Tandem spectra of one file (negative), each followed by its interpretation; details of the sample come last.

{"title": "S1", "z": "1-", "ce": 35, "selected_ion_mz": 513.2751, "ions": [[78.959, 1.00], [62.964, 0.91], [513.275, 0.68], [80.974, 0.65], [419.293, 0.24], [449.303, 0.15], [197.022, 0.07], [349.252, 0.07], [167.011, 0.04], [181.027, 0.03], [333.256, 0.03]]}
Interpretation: C23H47O8P2- fits the precursor and fragments; [M-H]- of C23H48O8P2. Structure not assigned. Retention time: 11.3 min.
Peak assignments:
  m/z 513.275 C23H47O8P2- (precursor)
  m/z 419.293 C22H44O5P-
  m/z 349.252 C18H38O4P-
  m/z 167.011 C4H8O5P-
  m/z 80.974 H2O3P-
  m/z 78.959 O3P-

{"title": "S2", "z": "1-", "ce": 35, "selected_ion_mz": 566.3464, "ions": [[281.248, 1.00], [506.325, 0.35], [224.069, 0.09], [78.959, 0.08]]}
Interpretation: Level 3: LPC 18:1 | C26H52NO7P | [M+HCOO]-. Retention time: 11.4 min.
Peak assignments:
  m/z 506.325 C25H49NO7P-
  m/z 281.248 C18H33O2-
  m/z 224.069 C7H15NO5P-
  m/z 78.959 O3P-

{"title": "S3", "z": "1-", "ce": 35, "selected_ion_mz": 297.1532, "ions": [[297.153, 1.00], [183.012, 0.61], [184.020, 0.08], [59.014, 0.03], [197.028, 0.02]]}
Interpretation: Ion C16H25O3S-, likely [M-H]- of C16H26O3S; structure open. Retention time: 11.4 min.
Possible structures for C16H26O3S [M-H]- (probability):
  0.19 4-decan-3-ylbenzenesulfonic acid, CCCCCCCC(CC)c1ccc(S(=O)(=O)O)cc1
  0.07 4-decan-2-ylbenzenesulfonic acid, CCCCCCCCC(C)c1ccc(S(=O)(=O)O)cc1
  0.05 4-decylbenzenesulfonic acid, CCCCCCCCCCc1ccc(S(=O)(=O)O)cc1
  0.04 4-decan-5-ylbenzenesulfonic acid, CCCCCC(CCCC)c1ccc(S(=O)(=O)O)cc1
  0.04 C10-LAS, CCCCCCC(CCC)c1ccc(S(=O)(=O)O)cc1
  0.61 something else
Peak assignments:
  m/z 297.153 C16H25O3S- (precursor)
  m/z 184.020 C8H8O3S-•
  m/z 183.012 C8H7O3S-
  m/z 59.014 C2H3O2-

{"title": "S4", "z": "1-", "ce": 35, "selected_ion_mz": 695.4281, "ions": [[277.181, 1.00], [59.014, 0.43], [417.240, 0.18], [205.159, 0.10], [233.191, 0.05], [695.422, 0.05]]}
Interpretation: Antioxidant 697, C40H60N2O8, [M-H]-, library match (level 2). SMILES C(Cc1cc(C(C)(C)C)c(O)c(C(C)(C)C)c1)C(=O)OCCNC(=O)C(=O)NCCOC(=O)CCc1cc(C(C)(C)C)c(O)c(C(C)(C)C)c1. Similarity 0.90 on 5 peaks. Retention time: 11.4 min.
Peak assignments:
  m/z 695.422 C40H59N2O8- (precursor)
  m/z 417.240 C23H33N2O5-
  m/z 277.181 C17H25O3- (*OC(=O)CCc1cc(C(C)(C)C)c(O)c(C(C)(C)C)c1)
  m/z 233.191 C16H25O- (*CCc1cc(C(C)(C)C)c(O)c(C(C)(C)C)c1)
  m/z 205.159 C14H21O- (*c1cc(C(C)(C)C)c(O)c(C(C)(C)C)c1)
  m/z 59.014 C2H3O2- acetate or sugar cross-ring ion

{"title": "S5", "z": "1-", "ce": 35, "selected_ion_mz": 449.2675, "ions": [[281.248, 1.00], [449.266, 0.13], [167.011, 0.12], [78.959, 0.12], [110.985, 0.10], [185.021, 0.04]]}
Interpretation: Ion formula C22H42O7P-; adduct and structure open. Retention time: 11.4 min.
Peak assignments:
  m/z 449.266 C22H42O7P- (precursor)
  m/z 281.248 C18H33O2-
  m/z 185.021 C4H10O6P-
  m/z 167.011 C4H8O5P-
  m/z 110.985 CH4O4P-
  m/z 78.959 O3P-

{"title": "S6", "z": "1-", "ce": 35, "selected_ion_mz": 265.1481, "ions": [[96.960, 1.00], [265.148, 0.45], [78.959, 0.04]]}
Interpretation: [M-H]- of C12H26O4S: Dodecyl sulfate, CCCCCCCCCCCCOS(=O)(=O)O, or an isomer much like it. Retention time: 11.5 min.
Possible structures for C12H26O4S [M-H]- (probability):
  0.91 Dodecyl sulfate, CCCCCCCCCCCCOS(=O)(=O)O
  0.09 something else
Peak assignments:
  m/z 265.148 C12H25O4S- (precursor)
  m/z 96.960 HO4S-

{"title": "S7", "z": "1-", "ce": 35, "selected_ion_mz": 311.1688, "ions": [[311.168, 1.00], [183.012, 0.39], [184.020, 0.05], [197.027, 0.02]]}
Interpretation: Ion formula C17H27O3S-; adduct and structure open. Retention time: 11.5 min.
Peak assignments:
  m/z 311.168 C17H27O3S- (precursor)
  m/z 197.027 C9H9O3S-
  m/z 184.020 C8H8O3S-•
  m/z 183.012 C8H7O3S-

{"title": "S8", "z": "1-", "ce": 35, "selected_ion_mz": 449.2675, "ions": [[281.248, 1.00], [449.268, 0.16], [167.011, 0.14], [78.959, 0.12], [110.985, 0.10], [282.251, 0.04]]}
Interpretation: Ion formula C22H42O7P-; adduct and structure open. Retention time: 11.6 min.
Peak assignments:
  m/z 449.268 C22H42O7P- (precursor)
  m/z 281.248 C18H33O2-
  m/z 167.011 C4H8O5P-
  m/z 110.985 CH4O4P-
  m/z 78.959 O3P-

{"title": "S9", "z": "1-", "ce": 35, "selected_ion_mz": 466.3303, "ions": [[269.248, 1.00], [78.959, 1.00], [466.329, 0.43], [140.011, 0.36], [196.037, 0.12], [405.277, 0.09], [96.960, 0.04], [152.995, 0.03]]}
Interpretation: Formula C23H50NO6P ([M-H]-), rings plus double bonds: 0. No structure assigned. Retention time: 11.3 min.
Peak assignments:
  m/z 466.329 C23H49NO6P- (precursor)
  m/z 405.277 C21H42O5P-
  m/z 269.248 C17H33O2-
  m/z 196.037 C5H11NO5P-
  m/z 140.011 C2H7NO4P-
  m/z 78.959 O3P-

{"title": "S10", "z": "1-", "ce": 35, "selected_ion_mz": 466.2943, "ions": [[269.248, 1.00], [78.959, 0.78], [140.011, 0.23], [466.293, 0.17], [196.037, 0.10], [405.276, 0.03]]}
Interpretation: LPE 17:0, C22H46NO7P, [M-H]-; lysophosphatidylethanolamine by its class-specific fragments. Retention time: 11.4 min.
Peak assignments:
  m/z 466.293 C22H45NO7P- (precursor)
  m/z 269.248 C17H33O2-
  m/z 196.037 C5H11NO5P-
  m/z 140.011 C2H7NO4P-
  m/z 78.959 O3P-

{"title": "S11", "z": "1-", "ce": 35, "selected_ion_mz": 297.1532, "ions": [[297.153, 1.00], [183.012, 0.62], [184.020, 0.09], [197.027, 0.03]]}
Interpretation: Ion C16H25O3S-, likely [M-H]- of C16H26O3S; structure open. Retention time: 11.5 min.
Possible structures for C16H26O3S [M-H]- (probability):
  0.19 4-decan-3-ylbenzenesulfonic acid, CCCCCCCC(CC)c1ccc(S(=O)(=O)O)cc1
  0.07 4-decan-2-ylbenzenesulfonic acid, CCCCCCCCC(C)c1ccc(S(=O)(=O)O)cc1
  0.05 4-decylbenzenesulfonic acid, CCCCCCCCCCc1ccc(S(=O)(=O)O)cc1
  0.04 4-decan-5-ylbenzenesulfonic acid, CCCCCC(CCCC)c1ccc(S(=O)(=O)O)cc1
  0.04 C10-LAS, CCCCCCC(CCC)c1ccc(S(=O)(=O)O)cc1
  0.61 something else
Peak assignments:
  m/z 297.153 C16H25O3S- (precursor)
  m/z 197.027 C9H9O3S-
  m/z 184.020 C8H8O3S-•
  m/z 183.012 C8H7O3S-

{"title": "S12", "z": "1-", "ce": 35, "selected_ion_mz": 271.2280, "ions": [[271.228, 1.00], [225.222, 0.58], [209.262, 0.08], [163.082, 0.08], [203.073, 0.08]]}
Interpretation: Ion formula C16H31O3-; adduct and structure open. Retention time: 11.5 min.
Peak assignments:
  m/z 271.228 C16H31O3- (precursor)
  m/z 225.222 C15H29O-

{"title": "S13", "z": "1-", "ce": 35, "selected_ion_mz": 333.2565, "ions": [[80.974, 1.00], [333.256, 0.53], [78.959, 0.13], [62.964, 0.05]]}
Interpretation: Ion C18H38O3P-, likely [M-H]- of C18H39O3P; structure open. Retention time: 11.3 min.
Possible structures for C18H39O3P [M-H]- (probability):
  0.29 CCCCCCCCCCCCCCCCCCO[PH](=O)O
  0.03 octadecan-3-yl dihydrogen phosphite, CCCCCCCCCCCCCCCC(CC)OP(O)O
  0.03 CC(C)CCCCCCCCCCCCCCCOP(O)O (in silico)
  0.65 something else
Peak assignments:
  m/z 333.256 C18H38O3P- (precursor)
  m/z 80.974 H2O3P-
  m/z 78.959 O3P-

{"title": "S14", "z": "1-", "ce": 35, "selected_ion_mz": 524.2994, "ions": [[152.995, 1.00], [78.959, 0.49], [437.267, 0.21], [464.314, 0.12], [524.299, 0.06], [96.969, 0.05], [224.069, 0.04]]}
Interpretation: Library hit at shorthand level: LPS 18:0 | C24H48NO9P | [M-H]-. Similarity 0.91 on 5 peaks. Retention time: 11.5 min.
Peak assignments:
  m/z 524.299 C24H47NO9P- (precursor)
  m/z 437.267 C21H42O7P-
  m/z 152.995 C3H6O5P-
  m/z 78.959 O3P-

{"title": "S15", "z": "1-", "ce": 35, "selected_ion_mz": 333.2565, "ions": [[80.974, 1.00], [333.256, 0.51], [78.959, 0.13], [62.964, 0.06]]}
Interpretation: Ion C18H38O3P-, likely [M-H]- of C18H39O3P; structure open. Retention time: 11.5 min.
Possible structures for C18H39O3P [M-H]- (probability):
  0.29 CCCCCCCCCCCCCCCCCCO[PH](=O)O
  0.03 octadecan-3-yl dihydrogen phosphite, CCCCCCCCCCCCCCCC(CC)OP(O)O
  0.03 CC(C)CCCCCCCCCCCCCCCOP(O)O (in silico)
  0.65 something else
Peak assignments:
  m/z 333.256 C18H38O3P- (precursor)
  m/z 80.974 H2O3P-
  m/z 78.959 O3P-

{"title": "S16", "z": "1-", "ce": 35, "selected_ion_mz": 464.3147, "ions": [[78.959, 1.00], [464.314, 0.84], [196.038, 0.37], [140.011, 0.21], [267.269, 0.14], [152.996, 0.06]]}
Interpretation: Ion formula C23H47NO6P-; adduct and structure open. Likely class: Glycerophospholipids. Retention time: 11.5 min.
Peak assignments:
  m/z 464.314 C23H47NO6P- (precursor)
  m/z 267.269 C18H35O-
  m/z 196.038 C5H11NO5P-
  m/z 152.996 C3H6O5P-
  m/z 140.011 C2H7NO4P-
  m/z 78.959 O3P-

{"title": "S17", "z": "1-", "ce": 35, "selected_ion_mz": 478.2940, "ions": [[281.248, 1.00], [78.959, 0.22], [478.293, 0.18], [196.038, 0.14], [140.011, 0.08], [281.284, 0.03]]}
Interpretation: [M-H]- of LPE 18:1, C23H46NO7P (rule-based lipid annotation). Retention time: 11.6 min.
Peak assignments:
  m/z 478.293 C23H45NO7P- (precursor)
  m/z 281.248 C18H33O2-
  m/z 196.038 C5H11NO5P-
  m/z 140.011 C2H7NO4P-
  m/z 78.959 O3P-

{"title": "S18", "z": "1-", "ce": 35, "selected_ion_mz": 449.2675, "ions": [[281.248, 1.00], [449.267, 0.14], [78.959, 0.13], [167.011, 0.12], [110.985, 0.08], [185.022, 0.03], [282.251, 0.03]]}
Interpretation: Ion formula C22H42O7P-; adduct and structure open. Likely class: Glycerophospholipids. Retention time: 11.5 min.
Peak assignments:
  m/z 449.267 C22H42O7P- (precursor)
  m/z 281.248 C18H33O2-
  m/z 167.011 C4H8O5P-
  m/z 110.985 CH4O4P-
  m/z 78.959 O3P-

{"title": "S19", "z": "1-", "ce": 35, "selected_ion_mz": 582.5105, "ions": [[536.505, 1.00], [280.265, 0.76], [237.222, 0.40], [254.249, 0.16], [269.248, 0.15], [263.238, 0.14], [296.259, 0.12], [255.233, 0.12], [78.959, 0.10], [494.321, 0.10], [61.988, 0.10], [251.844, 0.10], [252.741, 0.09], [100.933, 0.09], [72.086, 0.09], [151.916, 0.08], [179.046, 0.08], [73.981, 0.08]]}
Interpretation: Ion formula C35H68NO5-; adduct and structure open. Retention time: 11.5 min.
Peak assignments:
  m/z 536.505 C34H66NO3-
  m/z 296.259 C18H34NO2-
  m/z 280.265 C18H34NO-
  m/z 269.248 C17H33O2-
  m/z 263.238 C18H31O-
  m/z 255.233 C16H31O2-
  m/z 254.249 C16H32NO-
  m/z 237.222 C16H29O-

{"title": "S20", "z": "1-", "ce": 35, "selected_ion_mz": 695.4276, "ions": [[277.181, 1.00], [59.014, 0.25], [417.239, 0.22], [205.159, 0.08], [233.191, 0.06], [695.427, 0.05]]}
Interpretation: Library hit: Antioxidant 697; C40H60N2O8; [M-H]-; CC(C)(C)c1cc(CCC(=O)OCCNC(=O)C(=O)NCCOC(=O)CCc2cc(C(C)(C)C)c(O)c(C(C)(C)C)c2)cc(C(C)(C)C)c1O. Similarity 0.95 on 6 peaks. Retention time: 11.3 min.
Peak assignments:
  m/z 695.427 C40H59N2O8- (precursor)
  m/z 417.239 C23H33N2O5-
  m/z 277.181 C17H25O3- (*OC(=O)CCc1cc(C(C)(C)C)c(O)c(C(C)(C)C)c1)
  m/z 233.191 C16H25O- (*CCc1cc(C(C)(C)C)c(O)c(C(C)(C)C)c1)
  m/z 205.159 C14H21O- (*c1cc(C(C)(C)C)c(O)c(C(C)(C)C)c1)
  m/z 59.014 C2H3O2- acetate or sugar cross-ring ion

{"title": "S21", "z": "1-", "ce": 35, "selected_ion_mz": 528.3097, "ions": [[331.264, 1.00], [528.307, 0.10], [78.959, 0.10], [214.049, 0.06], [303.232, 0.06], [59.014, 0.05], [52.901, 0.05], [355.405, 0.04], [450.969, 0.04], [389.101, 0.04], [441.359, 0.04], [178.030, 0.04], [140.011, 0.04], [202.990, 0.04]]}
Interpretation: Fragments are those of a lysophosphatidylethanolamine. Mass fits LPE 22:4, C27H48NO7P, as [M-H]-. Retention time: 11.3 min.
Peak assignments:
  m/z 528.307 C27H47NO7P- (precursor)
  m/z 331.264 C22H35O2-
  m/z 303.232 C20H31O2-
  m/z 214.049 C5H13NO6P-
  m/z 140.011 C2H7NO4P-
  m/z 78.959 O3P-
  m/z 59.014 C2H3O2-

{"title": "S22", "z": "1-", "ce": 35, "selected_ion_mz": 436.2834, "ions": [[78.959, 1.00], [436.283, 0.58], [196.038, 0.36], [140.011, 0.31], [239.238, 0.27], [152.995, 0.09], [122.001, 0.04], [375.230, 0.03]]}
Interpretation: Ion formula C21H43NO6P-; adduct and structure open. Retention time: 11.4 min.
Peak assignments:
  m/z 436.283 C21H43NO6P- (precursor)
  m/z 239.238 C16H31O-
  m/z 196.038 C5H11NO5P-
  m/z 152.995 C3H6O5P-
  m/z 140.011 C2H7NO4P-
  m/z 122.001 C2H5NO3P-
  m/z 78.959 O3P-

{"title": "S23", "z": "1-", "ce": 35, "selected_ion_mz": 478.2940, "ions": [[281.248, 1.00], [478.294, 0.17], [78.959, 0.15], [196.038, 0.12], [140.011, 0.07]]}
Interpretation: [M-H]- of LPE 18:1, C23H46NO7P (rule-based lipid annotation). Retention time: 11.5 min.
Peak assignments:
  m/z 478.294 C23H45NO7P- (precursor)
  m/z 281.248 C18H33O2-
  m/z 196.038 C5H11NO5P-
  m/z 140.011 C2H7NO4P-
  m/z 78.959 O3P-

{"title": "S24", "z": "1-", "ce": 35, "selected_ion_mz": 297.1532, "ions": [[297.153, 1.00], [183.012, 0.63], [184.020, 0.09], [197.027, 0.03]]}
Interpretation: Ion C16H25O3S-, likely [M-H]- of C16H26O3S; structure open. Likely class: Benzene and substituted derivatives. Retention time: 11.6 min.
Possible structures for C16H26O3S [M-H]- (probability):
  0.19 4-decan-3-ylbenzenesulfonic acid, CCCCCCCC(CC)c1ccc(S(=O)(=O)O)cc1
  0.07 4-decan-2-ylbenzenesulfonic acid, CCCCCCCCC(C)c1ccc(S(=O)(=O)O)cc1
  0.05 4-decylbenzenesulfonic acid, CCCCCCCCCCc1ccc(S(=O)(=O)O)cc1
  0.04 4-decan-5-ylbenzenesulfonic acid, CCCCCC(CCCC)c1ccc(S(=O)(=O)O)cc1
  0.04 C10-LAS, CCCCCCC(CCC)c1ccc(S(=O)(=O)O)cc1
  0.61 something else
Peak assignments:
  m/z 297.153 C16H25O3S- (precursor)
  m/z 197.027 C9H9O3S-
  m/z 184.020 C8H8O3S-•
  m/z 183.012 C8H7O3S-

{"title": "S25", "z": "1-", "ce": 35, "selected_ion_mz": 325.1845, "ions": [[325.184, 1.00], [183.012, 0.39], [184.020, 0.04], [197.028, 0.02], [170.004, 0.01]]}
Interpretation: Ion formula C18H29O3S-; adduct and structure open. Retention time: 11.4 min.
Peak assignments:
  m/z 325.184 C18H29O3S- (precursor)
  m/z 197.028 C9H9O3S-
  m/z 184.020 C8H8O3S-•
  m/z 183.012 C8H7O3S-

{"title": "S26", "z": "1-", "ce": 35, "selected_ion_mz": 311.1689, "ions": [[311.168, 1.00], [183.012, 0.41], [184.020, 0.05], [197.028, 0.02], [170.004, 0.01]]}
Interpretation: Ion formula C17H27O3S-; adduct and structure open. Retention time: 11.4 min.
Peak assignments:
  m/z 311.168 C17H27O3S- (precursor)
  m/z 197.028 C9H9O3S-
  m/z 184.020 C8H8O3S-•
  m/z 183.012 C8H7O3S-

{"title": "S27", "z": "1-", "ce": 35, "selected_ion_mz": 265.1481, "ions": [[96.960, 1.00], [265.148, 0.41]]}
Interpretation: [M-H]- of C12H26O4S: Dodecyl sulfate, CCCCCCCCCCCCOS(=O)(=O)O, or an isomer much like it. Likely class: Organic sulfuric acids and derivatives. Retention time: 11.4 min.
Possible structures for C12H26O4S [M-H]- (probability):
  0.91 Dodecyl sulfate, CCCCCCCCCCCCOS(=O)(=O)O
  0.09 something else
Peak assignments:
  m/z 265.148 C12H25O4S- (precursor)
  m/z 96.960 HO4S-

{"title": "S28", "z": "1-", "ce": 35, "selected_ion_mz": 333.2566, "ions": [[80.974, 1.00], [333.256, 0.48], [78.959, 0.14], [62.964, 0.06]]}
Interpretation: Ion C18H38O3P-, likely [M-H]- of C18H39O3P; structure open. Retention time: 11.4 min.
Possible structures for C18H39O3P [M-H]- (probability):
  0.29 CCCCCCCCCCCCCCCCCCO[PH](=O)O
  0.03 octadecan-3-yl dihydrogen phosphite, CCCCCCCCCCCCCCCC(CC)OP(O)O
  0.03 CC(C)CCCCCCCCCCCCCCCOP(O)O (in silico)
  0.65 something else
Peak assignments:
  m/z 333.256 C18H38O3P- (precursor)
  m/z 80.974 H2O3P-
  m/z 78.959 O3P-

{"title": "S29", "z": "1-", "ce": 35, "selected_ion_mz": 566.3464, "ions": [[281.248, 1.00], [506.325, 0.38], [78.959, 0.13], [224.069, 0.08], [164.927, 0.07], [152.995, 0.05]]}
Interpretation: [M+HCOO]- of LPC 18:1, C26H52NO7P (rule-based lipid annotation). Retention time: 11.5 min.
Peak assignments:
  m/z 506.325 C25H49NO7P-
  m/z 281.248 C18H33O2-
  m/z 224.069 C7H15NO5P-
  m/z 152.995 C3H6O5P-
  m/z 78.959 O3P-

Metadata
Sample origin: Homo sapiens
Instrument: Thermo Fusion Tribrid Orbitrap
Sample: material: colon biopsy; clinical group: non-IBD control; treatment: none (non-IBD control); chromatography: Reversed phase; ACQUITY UPLC CSH C18 (100 x 1 mm, 1.7 um); factor: Control; sample source: Biopsy
Data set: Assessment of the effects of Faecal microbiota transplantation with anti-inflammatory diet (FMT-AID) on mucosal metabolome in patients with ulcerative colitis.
